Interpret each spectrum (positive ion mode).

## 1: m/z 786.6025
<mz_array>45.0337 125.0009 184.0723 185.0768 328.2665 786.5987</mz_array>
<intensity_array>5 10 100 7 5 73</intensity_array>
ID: Lipid: PC 36:2 (C44H84NO8P, [M+H]+).
Assigned peaks: 45.0337 C2H5O+ | 184.0723 C5H15NO4P+ | 786.5987 C44H85NO8P+ (precursor)

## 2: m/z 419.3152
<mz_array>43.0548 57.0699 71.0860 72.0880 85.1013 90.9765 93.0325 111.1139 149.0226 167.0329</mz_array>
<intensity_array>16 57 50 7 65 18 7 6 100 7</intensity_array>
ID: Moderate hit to Bis(3,5,5-trimethylhexyl) phthalate, CC(C)(C)CC(C)CCOC(=O)c1ccccc1C(=O)OCCC(C)CC(C)(C)C; C26H42O4 as [M+H]+. The formula is firmer than the structure.
Assigned peaks: 43.0548 C3H7+ | 57.0699 C4H9+ | 71.0860 C5H11+ | 85.1013 C6H13+ | 149.0226 C8H5O3+ | 167.0329 C8H7O4+

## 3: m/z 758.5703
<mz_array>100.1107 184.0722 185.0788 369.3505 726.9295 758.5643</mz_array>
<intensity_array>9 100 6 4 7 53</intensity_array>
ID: Lipid: PC 34:2 (C42H80NO8P, [M+H]+). Sum composition; the individual chains are not resolved.
Assigned peaks: 184.0722 C5H15NO4P+ | 369.3505 C27H45+ | 758.5643 C42H81NO8P+ (precursor)

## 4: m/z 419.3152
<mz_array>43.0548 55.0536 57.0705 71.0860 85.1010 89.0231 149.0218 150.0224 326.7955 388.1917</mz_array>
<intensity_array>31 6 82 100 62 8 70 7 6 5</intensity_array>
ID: Bis(3,5,5-trimethylhexyl) phthalate, C26H42O4, [M+H]+, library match (level 2). SMILES CC(CCOC(=O)c1ccccc1C(=O)OCCC(C)CC(C)(C)C)CC(C)(C)C Isomers are not excluded.
Assigned peaks: 43.0548 C3H7+ | 57.0705 C4H9+ | 71.0860 C5H11+ | 85.1010 C6H13+

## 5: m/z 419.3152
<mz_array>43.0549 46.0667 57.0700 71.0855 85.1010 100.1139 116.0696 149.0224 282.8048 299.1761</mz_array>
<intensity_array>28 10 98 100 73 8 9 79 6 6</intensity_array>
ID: [M+H]+ of Bis(3,5,5-trimethylhexyl) phthalate (C26H42O4); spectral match. CC(CCOC(=O)c1ccccc1C(=O)OCCC(C)CC(C)(C)C)CC(C)(C)C No standard was run, so an isomer is possible.
Assigned peaks: 43.0549 C3H7+ | 57.0700 C4H9+ | 71.0855 C5H11+ | 85.1010 C6H13+ | 149.0224 C8H5O3+

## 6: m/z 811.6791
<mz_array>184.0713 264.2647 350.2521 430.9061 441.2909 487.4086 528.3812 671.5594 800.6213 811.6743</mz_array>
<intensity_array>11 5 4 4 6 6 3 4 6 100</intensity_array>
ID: Not annotated.

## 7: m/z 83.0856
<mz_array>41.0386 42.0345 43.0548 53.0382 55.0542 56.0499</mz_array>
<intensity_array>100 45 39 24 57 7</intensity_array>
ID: Composition C6H11+; not identified further. (p = 0.98).
Assigned peaks: 41.0386 C3H5+ | 43.0548 C3H7+ | 53.0382 C4H5+ | 55.0542 C4H7+

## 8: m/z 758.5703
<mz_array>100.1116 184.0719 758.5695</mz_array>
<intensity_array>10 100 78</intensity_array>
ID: Fragments are those of a phosphatidylcholine. Mass fits PC 34:2, C42H80NO8P, as [M+H]+.
Assigned peaks: 100.1116 C6H14N+ | 184.0719 C5H15NO4P+ | 758.5695 C42H81NO8P+ (precursor)

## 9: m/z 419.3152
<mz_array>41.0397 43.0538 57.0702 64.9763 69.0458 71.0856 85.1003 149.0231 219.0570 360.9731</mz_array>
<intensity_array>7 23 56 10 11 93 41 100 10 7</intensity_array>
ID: Level 2: Bis(3,5,5-trimethylhexyl) phthalate | C26H42O4 | [M+H]+ | CC(CCOC(=O)c1ccccc1C(=O)OCCC(C)CC(C)(C)C)CC(C)(C)C The isomer Maxacalcitol (C=C1C(=CC=C2CCCC3(C)C2CCC3C(C)OCCC(C)(C)O)CC(O)CC1O) fits about as well.
Assigned peaks: 43.0538 C3H7+ | 57.0702 C4H9+ | 71.0856 C5H11+ | 85.1003 C6H13+ | 149.0231 C8H5O3+

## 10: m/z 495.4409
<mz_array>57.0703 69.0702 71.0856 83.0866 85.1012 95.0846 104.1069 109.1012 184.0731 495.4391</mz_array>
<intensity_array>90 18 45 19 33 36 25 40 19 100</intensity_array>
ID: Ion C31H59O4+, likely [M+H-H2O]+ of C31H60O5; structure open. Class: Glycerolipids. (p = 0.91).
Assigned peaks: 57.0703 C4H9+ | 69.0702 C5H9+ | 71.0856 C5H11+ | 85.1012 C6H13+ | 95.0846 C7H11+ | 109.1012 C8H13+ | 495.4391 C31H59O4+ (precursor)

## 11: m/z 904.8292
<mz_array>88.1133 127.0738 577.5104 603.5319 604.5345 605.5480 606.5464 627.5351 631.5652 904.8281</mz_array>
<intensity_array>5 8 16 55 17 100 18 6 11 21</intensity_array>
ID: triacylglycerol; TG 54:2; C57H106O6; [M+NH4]+. Only the total of carbons and double bonds is known.
Assigned peaks: 603.5319 C39H71O4+ | 605.5480 C39H73O4+ | 606.5464 C38H72NO4+ | 631.5652 C41H75O4+ | 904.8281 C57H110NO6+ (precursor)

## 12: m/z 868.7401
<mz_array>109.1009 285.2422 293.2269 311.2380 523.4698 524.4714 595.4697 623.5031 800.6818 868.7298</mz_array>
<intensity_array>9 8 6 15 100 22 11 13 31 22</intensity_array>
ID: Lipid: TG 52:6 (C55H94O6, [M+NH4]+). Only the total of carbons and double bonds is known.
Assigned peaks: 109.1009 C8H13+ | 285.2422 C17H33O3+ | 293.2269 C22H29+ | 523.4698 C33H63O4+ | 595.4697 C39H63O4+ | 623.5031 C41H67O4+ | 868.7298 C55H98NO6+ (precursor)

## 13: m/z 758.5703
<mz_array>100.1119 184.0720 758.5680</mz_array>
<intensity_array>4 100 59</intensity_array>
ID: Lipid: PC 34:2 (C42H80NO8P, [M+H]+).
Assigned peaks: 100.1119 C6H14N+ | 184.0720 C5H15NO4P+ | 758.5680 C42H81NO8P+ (precursor)

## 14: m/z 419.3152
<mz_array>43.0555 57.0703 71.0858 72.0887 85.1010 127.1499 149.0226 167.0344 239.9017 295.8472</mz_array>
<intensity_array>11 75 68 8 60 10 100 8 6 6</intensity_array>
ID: [M+H]+, C26H42O4, CC(CCOC(=O)c1ccccc1C(=O)OCCC(C)CC(C)(C)C)CC(C)(C)C, Bis(3,5,5-trimethylhexyl) phthalate [level 2] The isomer Maxacalcitol (C=C1C(=CC=C2CCCC3(C)C2CCC3C(C)OCCC(C)(C)O)CC(O)CC1O) fits about as well.
Assigned peaks: 57.0703 C4H9+ | 71.0858 C5H11+ | 85.1010 C6H13+ | 149.0226 C8H5O3+ | 167.0344 C8H7O4+

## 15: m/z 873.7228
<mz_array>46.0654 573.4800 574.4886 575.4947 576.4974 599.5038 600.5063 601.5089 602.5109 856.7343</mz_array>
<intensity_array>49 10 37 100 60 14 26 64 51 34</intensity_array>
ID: Unknown.

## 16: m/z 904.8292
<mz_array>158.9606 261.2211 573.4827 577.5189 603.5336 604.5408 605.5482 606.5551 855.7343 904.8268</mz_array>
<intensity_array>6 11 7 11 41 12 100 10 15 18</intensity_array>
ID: [M+NH4]+ of TG 54:2, C57H106O6 (rule-based lipid annotation).
Assigned peaks: 261.2211 C18H29O+ | 577.5189 C37H69O4+ | 603.5336 C39H71O4+ | 604.5408 C39H72O4+• | 605.5482 C39H73O4+ | 904.8268 C57H110NO6+ (precursor)

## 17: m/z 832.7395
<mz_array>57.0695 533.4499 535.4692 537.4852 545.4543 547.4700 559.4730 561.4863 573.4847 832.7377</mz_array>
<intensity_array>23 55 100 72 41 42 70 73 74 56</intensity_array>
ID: Level 3: TG 49:3 | C52H94O6 | [M+NH4]+.
Assigned peaks: 57.0695 C4H9+ | 535.4692 C34H63O4+ | 537.4852 C34H65O4+ | 545.4543 C35H61O4+ | 547.4700 C35H63O4+ | 559.4730 C36H63O4+ | 561.4863 C36H65O4+ | 573.4847 C37H65O4+ | 832.7377 C52H98NO6+ (precursor)

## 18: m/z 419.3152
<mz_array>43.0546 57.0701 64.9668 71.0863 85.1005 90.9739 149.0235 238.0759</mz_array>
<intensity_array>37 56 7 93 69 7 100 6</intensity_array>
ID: C26H42O4, seen as [M+H]+. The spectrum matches Bis(3,5,5-trimethylhexyl) phthalate, CC(CCOC(=O)c1ccccc1C(=O)OCCC(C)CC(C)(C)C)CC(C)(C)C (MSI level 2). Alternative with the same formula: Maxacalcitol (C=C1C(=CC=C2CCCC3(C)C2CCC3C(C)OCCC(C)(C)O)CC(O)CC1O).
Assigned peaks: 43.0546 C3H7+ | 57.0701 C4H9+ | 71.0863 C5H11+ | 85.1005 C6H13+ | 149.0235 C8H5O3+

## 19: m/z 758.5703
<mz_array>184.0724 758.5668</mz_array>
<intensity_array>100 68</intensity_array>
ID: phosphatidylcholine; PC 34:2; C42H80NO8P; [M+H]+. Sum composition; the individual chains are not resolved.
Assigned peaks: 184.0724 C5H15NO4P+ | 758.5668 C42H81NO8P+ (precursor)

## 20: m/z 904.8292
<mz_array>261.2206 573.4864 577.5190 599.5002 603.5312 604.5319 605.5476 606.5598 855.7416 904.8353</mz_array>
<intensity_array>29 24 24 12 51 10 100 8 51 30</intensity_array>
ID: triacylglycerol; TG 54:2; C57H106O6; [M+NH4]+. Only the total of carbons and double bonds is known.
Assigned peaks: 261.2206 C18H29O+ | 577.5190 C37H69O4+ | 603.5312 C39H71O4+ | 605.5476 C39H73O4+ | 904.8353 C57H110NO6+ (precursor)

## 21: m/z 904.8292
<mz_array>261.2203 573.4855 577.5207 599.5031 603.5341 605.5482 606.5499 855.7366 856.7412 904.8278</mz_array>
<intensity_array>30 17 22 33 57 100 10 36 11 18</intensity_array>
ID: [M+NH4]+ of TG 54:2, C57H106O6 (rule-based lipid annotation). Sum composition; the individual chains are not resolved.
Assigned peaks: 261.2203 C18H29O+ | 603.5341 C39H71O4+ | 605.5482 C39H73O4+ | 904.8278 C57H110NO6+ (precursor)

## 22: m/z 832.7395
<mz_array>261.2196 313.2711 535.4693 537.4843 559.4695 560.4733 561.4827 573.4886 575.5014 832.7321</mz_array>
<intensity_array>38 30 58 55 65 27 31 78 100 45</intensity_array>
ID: Composition C52H98NO6+; not identified further. (p = 0.98).
Assigned peaks: 261.2196 C18H29O+ | 535.4693 C34H63O4+ | 537.4843 C34H65O4+ | 559.4695 C36H63O4+ | 573.4886 C37H65O4+ | 575.5014 C37H67O4+ | 832.7321 C52H98NO6+ (precursor)

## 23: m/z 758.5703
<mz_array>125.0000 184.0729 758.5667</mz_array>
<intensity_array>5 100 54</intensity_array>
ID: PC 34:2, C42H80NO8P, [M+H]+; phosphatidylcholine by its class-specific fragments.
Assigned peaks: 125.0000 C2H6O4P+ | 184.0729 C5H15NO4P+ | 758.5667 C42H81NO8P+ (precursor)

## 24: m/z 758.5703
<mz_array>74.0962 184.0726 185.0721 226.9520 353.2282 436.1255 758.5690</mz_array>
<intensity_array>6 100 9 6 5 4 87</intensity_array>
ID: Level 3: PC 34:2 | C42H80NO8P | [M+H]+. Only the total of carbons and double bonds is known.
Assigned peaks: 74.0962 C4H12N+ | 184.0726 C5H15NO4P+ | 758.5690 C42H81NO8P+ (precursor)

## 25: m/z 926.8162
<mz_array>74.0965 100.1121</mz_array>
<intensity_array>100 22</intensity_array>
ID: Composition C59H108NO6+; not identified further. (p = 0.96).

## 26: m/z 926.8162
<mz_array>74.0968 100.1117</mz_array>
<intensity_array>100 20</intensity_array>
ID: Composition C59H108NO6+; not identified further. Class: Glycerolipids. (p = 0.90).

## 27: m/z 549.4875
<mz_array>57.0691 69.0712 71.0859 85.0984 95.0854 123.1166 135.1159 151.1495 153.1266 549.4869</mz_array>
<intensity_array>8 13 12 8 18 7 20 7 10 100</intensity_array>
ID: Composition C35H65O4+; not identified further. (p = 0.97).
Assigned peaks: 57.0691 C4H9+ | 71.0859 C5H11+ | 95.0854 C7H11+ | 123.1166 C9H15+ | 135.1159 C10H15+ | 153.1266 C10H17O+ | 549.4869 C35H65O4+ (precursor)

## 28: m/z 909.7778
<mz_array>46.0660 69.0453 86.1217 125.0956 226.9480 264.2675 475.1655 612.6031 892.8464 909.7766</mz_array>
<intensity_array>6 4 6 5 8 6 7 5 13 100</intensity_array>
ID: No confident match or formula.

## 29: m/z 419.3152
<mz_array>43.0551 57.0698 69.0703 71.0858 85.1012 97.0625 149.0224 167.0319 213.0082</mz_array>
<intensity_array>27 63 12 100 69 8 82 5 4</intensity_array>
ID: C26H42O4, seen as [M+H]+. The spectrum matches Bis(3,5,5-trimethylhexyl) phthalate, CC(CCOC(=O)c1ccccc1C(=O)OCCC(C)CC(C)(C)C)CC(C)(C)C (MSI level 2). Could also be Maxacalcitol (C=C1C(=CC=C2CCCC3(C)C2CCC3C(C)OCCC(C)(C)O)CC(O)CC1O).
Assigned peaks: 43.0551 C3H7+ | 57.0698 C4H9+ | 71.0858 C5H11+ | 85.1012 C6H13+ | 149.0224 C8H5O3+

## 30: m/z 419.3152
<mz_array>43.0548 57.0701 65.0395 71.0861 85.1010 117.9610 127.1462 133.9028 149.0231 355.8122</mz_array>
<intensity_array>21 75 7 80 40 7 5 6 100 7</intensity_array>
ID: Neutral formula C26H42O4 ([M+H]+); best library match Bis(3,5,5-trimethylhexyl) phthalate, SMILES CC(CCOC(=O)c1ccccc1C(=O)OCCC(C)CC(C)(C)C)CC(C)(C)C. The isomer Diisononyl phthalate (CC(C)CCCCCCOC(=O)c1ccccc1C(=O)OCCCCCCC(C)C) fits about as well.
Assigned peaks: 43.0548 C3H7+ | 57.0701 C4H9+ | 71.0861 C5H11+ | 85.1010 C6H13+ | 149.0231 C8H5O3+

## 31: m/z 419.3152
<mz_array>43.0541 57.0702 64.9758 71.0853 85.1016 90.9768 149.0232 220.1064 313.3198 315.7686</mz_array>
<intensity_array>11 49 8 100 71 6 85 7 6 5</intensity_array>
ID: Level 2: Bis(3,5,5-trimethylhexyl) phthalate | C26H42O4 | [M+H]+ | CC(CCOC(=O)c1ccccc1C(=O)OCCC(C)CC(C)(C)C)CC(C)(C)C Regioisomers cannot be ruled out by MS2.
Assigned peaks: 43.0541 C3H7+ | 57.0702 C4H9+ | 71.0853 C5H11+ | 85.1016 C6H13+ | 149.0232 C8H5O3+

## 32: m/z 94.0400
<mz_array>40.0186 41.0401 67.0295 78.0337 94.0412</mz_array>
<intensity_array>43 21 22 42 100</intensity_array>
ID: Ion C4H4N3+, likely [M+H]+ of C4H3N3; structure open. (p = 0.97).
Assigned peaks: 40.0186 C2H2N+ | 67.0295 C3H3N2+

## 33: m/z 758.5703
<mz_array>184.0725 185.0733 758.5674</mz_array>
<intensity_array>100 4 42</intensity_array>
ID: Fragments are those of a phosphatidylcholine. Mass fits PC 34:2, C42H80NO8P, as [M+H]+. Sum composition; the individual chains are not resolved.
Assigned peaks: 184.0725 C5H15NO4P+ | 758.5674 C42H81NO8P+ (precursor)

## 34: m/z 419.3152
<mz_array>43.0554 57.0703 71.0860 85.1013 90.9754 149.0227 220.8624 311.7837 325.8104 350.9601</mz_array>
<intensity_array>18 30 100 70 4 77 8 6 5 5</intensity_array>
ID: Level 2: Bis(3,5,5-trimethylhexyl) phthalate | C26H42O4 | [M+H]+ | C(CC(C)CC(C)(C)C)OC(=O)c1ccccc1C(=O)OCCC(C)CC(C)(C)C Isomers are not excluded.
Assigned peaks: 57.0703 C4H9+ | 71.0860 C5H11+ | 85.1013 C6H13+ | 149.0227 C8H5O3+

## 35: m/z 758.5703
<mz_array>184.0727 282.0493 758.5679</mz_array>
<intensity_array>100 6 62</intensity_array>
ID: phosphatidylcholine; PC 34:2; C42H80NO8P; [M+H]+. Sum composition; the individual chains are not resolved.
Assigned peaks: 184.0727 C5H15NO4P+ | 758.5679 C42H81NO8P+ (precursor)

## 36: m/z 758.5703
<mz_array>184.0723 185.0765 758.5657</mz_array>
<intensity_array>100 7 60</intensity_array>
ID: PC 34:2, C42H80NO8P, [M+H]+; phosphatidylcholine by its class-specific fragments.
Assigned peaks: 184.0723 C5H15NO4P+ | 758.5657 C42H81NO8P+ (precursor)

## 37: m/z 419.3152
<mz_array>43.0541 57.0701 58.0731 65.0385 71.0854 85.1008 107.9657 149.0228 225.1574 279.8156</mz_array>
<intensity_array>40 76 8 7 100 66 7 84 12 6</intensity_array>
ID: Putatively Bis(3,5,5-trimethylhexyl) phthalate (C26H42O4, [M+H]+): CC(CCOC(=O)c1ccccc1C(=O)OCCC(C)CC(C)(C)C)CC(C)(C)C No standard was run, so an isomer is possible.
Assigned peaks: 43.0541 C3H7+ | 57.0701 C4H9+ | 71.0854 C5H11+ | 85.1008 C6H13+ | 149.0228 C8H5O3+

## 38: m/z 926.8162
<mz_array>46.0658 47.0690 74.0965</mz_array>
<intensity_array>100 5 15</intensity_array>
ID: Composition C59H108NO6+; not identified further. (p = 0.95).

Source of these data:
Species: Homo sapiens
Instrument: 6545 Q-TOF LC/MS
Data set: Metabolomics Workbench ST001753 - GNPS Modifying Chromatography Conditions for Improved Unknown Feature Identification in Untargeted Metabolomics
